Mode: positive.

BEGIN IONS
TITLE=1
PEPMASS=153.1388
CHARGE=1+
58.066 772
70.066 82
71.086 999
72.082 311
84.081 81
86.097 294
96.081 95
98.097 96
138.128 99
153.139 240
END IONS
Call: Ion formula C9H17N2+; adduct and structure open. Confidence 0.99. RT 9.6 min. Energy setting: 30.
Annotated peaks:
  153.139: C9H17N2+ precursor
  98.097: C6H12N+ (loss of C3H5N)
  96.081: C6H10N+ (loss of C3H7N)
  86.097: C5H12N+ (loss of C4H5N)
  84.081: C5H10N+ (loss of C4H7N)
  72.082: C4H10N+ (loss of C5H7N)
  71.086: C5H11+ (loss of C4H6N2)
  70.066: C4H8N+ (loss of C5H9N)
  58.066: C3H8N+ (loss of C6H9N)

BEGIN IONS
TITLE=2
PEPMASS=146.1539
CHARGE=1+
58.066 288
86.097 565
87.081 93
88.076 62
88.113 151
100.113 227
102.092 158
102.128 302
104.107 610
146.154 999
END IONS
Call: Ion formula C8H20NO+; adduct and structure open. Confidence 0.93. RT 9.6 min. Energy setting: 30.
Annotated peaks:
  146.154: C8H20NO+ precursor
  104.107: C5H14NO+ (loss of C3H6)
  102.128: C6H16N+ (loss of C2H4O)
  102.092: C5H12NO+ (loss of C3H8)
  100.113: C6H14N+ (loss of C2H6O)
  88.113: C5H14N+ (loss of C3H6O)
  88.076: C4H10NO+ (loss of C4H10)
  87.081: C5H11O+ (loss of C3H9N)
  86.097: C5H12N+ (loss of C3H8O)
  58.066: C3H8N+ (loss of C5H12O)

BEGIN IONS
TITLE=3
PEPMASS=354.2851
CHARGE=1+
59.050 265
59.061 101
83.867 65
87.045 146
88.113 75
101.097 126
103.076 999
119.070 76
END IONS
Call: Ion C17H40NO6+, likely [M+NH4]+ of C17H36O6; structure open. Confidence 0.92. RT 9.6 min. Energy setting: 30.
Possible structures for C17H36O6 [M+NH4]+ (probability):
  CCCCOCCOCCOCOCCOCCOCCCC (40%)
  none of these (60%)
Annotated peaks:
  119.070: C5H11O3+
  103.076: C5H11O2+
  101.097: C6H13O+
  87.045: C4H7O2+
  59.050: C3H7O+

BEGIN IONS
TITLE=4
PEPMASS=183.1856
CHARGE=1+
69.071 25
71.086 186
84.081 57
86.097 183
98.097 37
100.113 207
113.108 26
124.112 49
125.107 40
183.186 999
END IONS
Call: Ion formula C11H23N2+; adduct and structure open. Confidence 0.99. RT 9.7 min. Energy setting: 30.
Annotated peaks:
  183.186: C11H23N2+ precursor
  125.107: C7H13N2+ (loss of C4H10)
  124.112: C8H14N+ (loss of C3H9N)
  113.108: C6H13N2+ (loss of C5H10)
  100.113: C6H14N+ (loss of C5H9N)
  98.097: C6H12N+ (loss of C5H11N)
  86.097: C5H12N+ (loss of C6H11N)
  84.081: C5H10N+ (loss of C6H13N)
  71.086: C5H11+
  69.071: C5H9+

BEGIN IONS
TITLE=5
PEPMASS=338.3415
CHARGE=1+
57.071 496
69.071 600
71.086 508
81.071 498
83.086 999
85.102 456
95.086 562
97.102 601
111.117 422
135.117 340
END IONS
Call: Ion formula C22H44NO+; adduct and structure open. Confidence 1.00. RT 9.7 min. Energy setting: 30.
Annotated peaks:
  135.117: C10H15+
  111.117: C8H15+
  97.102: C7H13+
  95.086: C7H11+
  85.102: C6H13+
  83.086: C6H11+
  81.071: C6H9+
  71.086: C5H11+
  69.071: C5H9+
  57.071: C4H9+

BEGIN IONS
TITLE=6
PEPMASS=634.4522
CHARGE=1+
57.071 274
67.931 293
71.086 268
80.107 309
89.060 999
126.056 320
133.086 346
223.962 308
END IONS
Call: Ion formula C33H64NO10+; adduct and structure open. Confidence 0.97. RT 9.7 min. Energy setting: 30.
Annotated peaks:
  133.086: C6H13O3+
  89.060: C4H9O2+
  71.086: C5H11+
  57.071: C4H9+

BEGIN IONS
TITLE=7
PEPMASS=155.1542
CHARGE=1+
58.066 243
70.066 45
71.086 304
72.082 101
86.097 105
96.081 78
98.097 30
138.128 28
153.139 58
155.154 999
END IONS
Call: Ion formula C9H19N2+; adduct and structure open. Confidence 0.98. RT 9.8 min. Energy setting: 30.
Annotated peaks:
  155.154: C9H19N2+ precursor
  138.128: C9H16N+ (loss of NH3)
  98.097: C6H12N+ (loss of C3H7N)
  96.081: C6H10N+ (loss of C3H9N)
  86.097: C5H12N+ (loss of C4H7N)
  72.082: C4H10N+ (loss of C5H9N)
  71.086: C5H11+ (loss of C4H8N2)
  70.066: C4H8N+ (loss of C5H11N)
  58.066: C3H8N+ (loss of C6H11N)

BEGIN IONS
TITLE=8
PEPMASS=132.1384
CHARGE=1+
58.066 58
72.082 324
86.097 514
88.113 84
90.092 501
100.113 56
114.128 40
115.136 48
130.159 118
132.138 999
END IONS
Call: Ion formula C7H18NO+; adduct and structure open. Class: Organonitrogen compounds. Confidence 1.00. RT 9.8 min. Energy setting: 30.
Annotated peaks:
  132.138: C7H18NO+ precursor
  114.128: C7H16N+ (loss of H2O)
  100.113: C6H14N+ (loss of CH4O)
  90.092: C4H12NO+ (loss of C3H6)
  88.113: C5H14N+ (loss of C2H4O)
  86.097: C5H12N+ (loss of C2H6O)
  72.082: C4H10N+ (loss of C3H8O)
  58.066: C3H8N+ (loss of C4H10O)

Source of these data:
Organism or sample type: Homo sapiens
Mass spectrometer: Thermo Q Exactive Orbitrap
Study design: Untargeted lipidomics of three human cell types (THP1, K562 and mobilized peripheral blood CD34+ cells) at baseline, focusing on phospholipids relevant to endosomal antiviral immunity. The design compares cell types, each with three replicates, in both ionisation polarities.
Material: cultured cells
Strain: mobilized peripheral blood CD34+ cells
This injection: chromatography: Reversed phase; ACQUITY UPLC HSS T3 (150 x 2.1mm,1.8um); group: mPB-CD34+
Project: IFN-inducible phospholipid levels govern endosomal antiviral immunity
